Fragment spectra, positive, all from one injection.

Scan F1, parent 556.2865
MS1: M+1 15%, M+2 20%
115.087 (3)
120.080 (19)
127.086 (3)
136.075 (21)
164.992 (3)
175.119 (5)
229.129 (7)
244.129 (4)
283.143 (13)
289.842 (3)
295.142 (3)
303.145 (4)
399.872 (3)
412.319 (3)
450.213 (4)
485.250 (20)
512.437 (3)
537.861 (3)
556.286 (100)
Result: Ion C27H38N7O6+, likely [M+H]+ of C27H37N7O6; structure open. Confidence 0.96. It comes off at 10.2 min. Collision energy 35.
Structure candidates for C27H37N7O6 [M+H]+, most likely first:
CC(NC(=O)C(CCCNC(=N)N)NC(=O)C(Cc1ccc(O)cc1)NC(=O)C(N)Cc1ccccc1)C(=O)O (in silico) (18%)
other (82%)
Fragment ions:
115.087 C5H11N2O+
120.080 C8H10N+
127.086 C6H11N2O+
136.075 C8H10NO+
175.119 C6H15N4O2+
229.129 C9H17N4O3+
244.129 C11H14N7+
283.143 C17H19N2O2+
303.145 C17H21NO4+•
556.286 C27H38N7O6+ (precursor)

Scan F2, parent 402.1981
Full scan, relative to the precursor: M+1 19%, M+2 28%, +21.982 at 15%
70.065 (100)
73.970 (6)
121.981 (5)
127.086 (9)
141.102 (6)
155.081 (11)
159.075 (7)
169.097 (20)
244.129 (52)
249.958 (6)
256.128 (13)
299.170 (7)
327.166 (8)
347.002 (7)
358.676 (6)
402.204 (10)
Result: Ion C16H28N5O7+, likely [M+H]+ of C16H27N5O7; structure open. Confidence 0.96. It comes off at 10.1 min. Collision energy 35.
Fragment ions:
70.065 C4H8N+
127.086 C6H11N2O+
141.102 C7H13N2O+
155.081 C7H11N2O2+
159.075 C6H11N2O3+
169.097 C8H13N2O2+
244.129 C10H18N3O4+ loss of C6H10N2O3
256.128 C11H18N3O4+ loss of C5H10N2O3
299.170 C13H23N4O4+ loss of C3H5NO3

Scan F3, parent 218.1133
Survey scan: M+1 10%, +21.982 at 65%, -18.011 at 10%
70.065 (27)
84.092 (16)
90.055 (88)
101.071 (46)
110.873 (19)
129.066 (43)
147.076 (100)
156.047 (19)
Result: Ion C8H16N3O4+, likely [M+H]+ of C8H15N3O4; structure open. Confidence 0.95. It comes off at 10.2 min. Collision energy 35.
Fragment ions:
70.065 C4H8N+ loss of C4H8N2O4
90.055 C3H8NO2+ loss of C5H8N2O2
101.071 C4H9N2O+ loss of C4H7NO3
129.066 C5H9N2O2+ loss of C3H7NO2
147.076 C5H11N2O3+ loss of C3H5NO

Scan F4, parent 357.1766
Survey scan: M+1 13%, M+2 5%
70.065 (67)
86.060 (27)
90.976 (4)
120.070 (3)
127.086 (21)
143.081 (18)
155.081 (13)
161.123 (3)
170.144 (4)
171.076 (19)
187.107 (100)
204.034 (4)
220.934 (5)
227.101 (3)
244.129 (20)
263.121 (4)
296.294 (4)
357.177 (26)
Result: Ion C15H25N4O6+, likely [M+H]+ of C15H24N4O6; structure open. Confidence 0.95. It comes off at 10.0 min. Collision energy 35.
Structure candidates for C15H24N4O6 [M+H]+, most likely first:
CC(NC(=O)C1CCCN1C(=O)CNC(=O)C1CC(O)CN1)C(=O)O (in silico) (18%)
other (82%)
Fragment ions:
70.065 C4H8N+
86.060 C4H8NO+
127.086 C6H11N2O+
143.081 C6H11N2O2+
155.081 C7H11N2O2+
171.076 C7H11N2O3+ loss of C8H14N2O3
187.107 C8H15N2O3+ loss of C7H10N2O3
244.129 C10H18N3O4+ loss of C5H7NO2
357.177 C15H25N4O6+ (precursor)

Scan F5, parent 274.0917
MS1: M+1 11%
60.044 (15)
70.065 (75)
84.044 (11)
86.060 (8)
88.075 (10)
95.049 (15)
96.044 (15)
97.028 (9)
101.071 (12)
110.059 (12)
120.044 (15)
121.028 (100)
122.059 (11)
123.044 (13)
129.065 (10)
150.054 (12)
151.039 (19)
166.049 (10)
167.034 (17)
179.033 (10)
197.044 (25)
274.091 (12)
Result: Ion formula C11H16NO7+; adduct and structure open. Confidence 1.00. It comes off at 10.1 min. Collision energy 35.
Structure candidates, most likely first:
5-N-Acetyl-2-deoxy-2,3-didehydro-neuraminic acid, CC(=O)NC1C(O)C=C(C(=O)O)OC1C(O)C(O)CO as [M+H-H2O]+ (30%)
N-acetylneuraminate, CC(=O)NC1C(O)CC(O)(C(=O)O)OC1C(O)C(O)CO as [M+H-2H2O]+ (30%)
CC(=O)NC1C2CC(O)(OC1C(O)C(O)CO)C(=O)O2 as [M+H-H2O]+ (8%)
other (32%)
Fragment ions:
60.044 C2H6NO+
70.065 C4H8N+
84.044 C4H6NO+ loss of C7H10O6
86.060 C4H8NO+ loss of C7H8O6
88.075 C4H10NO+ loss of C7H6O6
95.049 C6H7O+ loss of C5H9NO6
96.044 C5H6NO+ loss of C6H10O6
97.028 C5H5O2+ loss of C6H11NO5
110.059 C6H8NO+ loss of C5H8O6
120.044 C7H6NO+ loss of C4H10O6
121.028 C7H5O2+ loss of C4H11NO5
122.059 C7H8NO+ loss of C4H8O6
123.044 C7H7O2+ loss of C4H9NO5
150.054 C8H8NO2+ loss of C3H8O5
151.039 C8H7O3+ loss of C3H9NO4
166.049 C8H8NO3+ loss of C3H8O4
167.034 C8H7O4+ loss of C3H9NO3
179.033 C9H7O4+ loss of C2H9NO3
197.044 C9H9O5+ loss of C2H7NO2
274.091 C11H16NO7+ (precursor)

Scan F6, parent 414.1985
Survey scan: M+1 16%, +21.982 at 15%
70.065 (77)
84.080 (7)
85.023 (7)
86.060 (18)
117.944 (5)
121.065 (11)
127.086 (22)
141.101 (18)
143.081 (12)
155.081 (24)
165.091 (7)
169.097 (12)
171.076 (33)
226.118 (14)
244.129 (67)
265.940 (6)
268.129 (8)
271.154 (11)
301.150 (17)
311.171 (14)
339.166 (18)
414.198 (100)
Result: Ion C17H28N5O7+, likely [M+H]+ of C17H27N5O7; structure open. Confidence 0.95. It comes off at 10.2 min. Collision energy 35.
Structure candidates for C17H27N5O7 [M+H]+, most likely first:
CC(NC(=O)C1CCCN1C(=O)CNC(=O)C1CC(O)CN1)C(=O)NCC(=O)O (in silico) (17%)
other (83%)
Fragment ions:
70.065 C4H8N+
84.080 C5H10N+
86.060 C4H8NO+
121.065 C8H9O+
127.086 C6H11N2O+
141.101 C7H13N2O+
143.081 C6H11N2O2+
155.081 C7H11N2O2+
165.091 C10H13O2+
169.097 C8H13N2O2+
171.076 C7H11N2O3+
226.118 C10H16N3O3+ loss of C7H12N2O4
244.129 C10H18N3O4+ loss of C7H10N2O3
268.129 C12H18N3O4+ loss of C5H10N2O3
301.150 C12H21N4O5+ loss of C5H7NO2
311.171 C14H23N4O4+ loss of C3H5NO3
414.198 C17H28N5O7+ (precursor)

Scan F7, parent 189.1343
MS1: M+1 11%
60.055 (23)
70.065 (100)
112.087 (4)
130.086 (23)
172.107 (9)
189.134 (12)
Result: Level 3: C7H16N4O2 | [M+H]+ | Arginine methyl ester or isomer | C(CCC(N)C(=O)OC)NC(=N)N. It comes off at 10.2 min. Collision energy 35.
Fragment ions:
70.065 C4H8N+ loss of C3H9N3O2
112.087 C5H10N3+ loss of C2H7NO2
130.086 C6H12NO2+ loss of CH5N3
172.107 C7H14N3O2+ loss of NH3
189.134 C7H17N4O2+ (precursor)

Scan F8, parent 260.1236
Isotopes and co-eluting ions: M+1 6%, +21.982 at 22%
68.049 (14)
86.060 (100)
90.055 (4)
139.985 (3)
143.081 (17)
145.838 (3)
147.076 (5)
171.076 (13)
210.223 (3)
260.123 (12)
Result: Ion formula C10H18N3O5+; adduct and structure open. May be an in-source fragment. Confidence 1.00. It comes off at 10.3 min. Collision energy 35.
Fragment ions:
68.049 C4H6N+ loss of C6H12N2O5
86.060 C4H8NO+ loss of C6H10N2O4
90.055 C3H8NO2+ loss of C7H10N2O3
143.081 C6H11N2O2+ loss of C4H7NO3
147.076 C5H11N2O3+ loss of C5H7NO2
171.076 C7H11N2O3+ loss of C3H7NO2
260.123 C10H18N3O5+ (precursor)

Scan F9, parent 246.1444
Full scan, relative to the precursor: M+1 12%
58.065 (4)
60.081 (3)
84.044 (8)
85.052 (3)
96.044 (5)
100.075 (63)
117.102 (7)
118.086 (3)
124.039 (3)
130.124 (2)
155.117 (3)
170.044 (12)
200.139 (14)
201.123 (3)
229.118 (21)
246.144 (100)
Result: Ion formula C10H20N3O4+; adduct and structure open. Class: Carboxylic acids and derivatives. Confidence 0.90. It comes off at 10.1 min. Collision energy 35.
Fragment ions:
58.065 C3H8N+ loss of C7H12N2O4
60.081 C3H10N+ loss of C7H10N2O4
84.044 C4H6NO+ loss of C6H14N2O3
96.044 C5H6NO+ loss of C5H14N2O3
100.075 C5H10NO+ loss of C5H10N2O3
117.102 C5H13N2O+ loss of C5H7NO3
118.086 C5H12NO2+ loss of C5H8N2O2
124.039 C6H6NO2+ loss of C4H14N2O2
200.139 C9H18N3O2+ loss of CH2O2
201.123 C9H17N2O3+ loss of CH3NO
229.118 C10H17N2O4+ loss of NH3
246.144 C10H20N3O4+ (precursor)

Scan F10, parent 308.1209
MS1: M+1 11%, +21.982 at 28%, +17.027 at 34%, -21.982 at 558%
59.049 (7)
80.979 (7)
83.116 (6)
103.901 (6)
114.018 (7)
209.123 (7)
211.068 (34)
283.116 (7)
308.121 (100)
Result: Ion C12H19N3NaO5+, likely [M+Na]+ of C12H19N3O5; structure open. This ion alone may not settle the call. Confidence 0.93. It comes off at 10.3 min. Collision energy 35.
Fragment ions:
59.049 C3H7O+
114.018 C4H4NO3+ loss of C8H15N2NaO2
211.068 C7H12N2NaO4+ loss of C5H7NO
308.121 C12H19N3NaO5+ (precursor)

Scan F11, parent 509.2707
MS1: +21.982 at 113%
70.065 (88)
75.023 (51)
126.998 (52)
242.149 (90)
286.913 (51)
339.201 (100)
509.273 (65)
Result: Unknown. It comes off at 10.1 min. Collision energy 35.

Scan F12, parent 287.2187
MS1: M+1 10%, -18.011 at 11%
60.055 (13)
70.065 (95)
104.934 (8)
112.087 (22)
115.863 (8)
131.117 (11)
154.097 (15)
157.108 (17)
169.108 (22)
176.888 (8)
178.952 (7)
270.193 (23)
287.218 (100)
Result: Ion C12H27N6O2+, likely [M+H]+ of C12H26N6O2; structure open. Confidence 0.98. It comes off at 10.0 min. Collision energy 35.
Structure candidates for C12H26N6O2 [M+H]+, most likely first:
CC(C)CNC(=O)CNC(=O)C(N)CCCN=C(N)N (in silico) (19%)
other (81%)
Fragment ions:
70.065 C4H8N+
112.087 C5H10N3+ loss of C7H17N3O2
131.117 C6H15N2O+ loss of C6H12N4O
154.097 C7H12N3O+ loss of C5H15N3O
157.108 C6H13N4O+ loss of C6H14N2O
169.108 C7H13N4O+ loss of C5H14N2O
287.218 C12H27N6O2+ (precursor)

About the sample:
Organism or sample type: Homo sapiens
Acquired on: Obitrap ID-X Tribrid
Time: 790 days post-mortem
Decomposition stage: Skeletonised
Material: tibial bone
Clinical group: deceased body donor
Method: HILIC, positive ESI, metabolomics
Project: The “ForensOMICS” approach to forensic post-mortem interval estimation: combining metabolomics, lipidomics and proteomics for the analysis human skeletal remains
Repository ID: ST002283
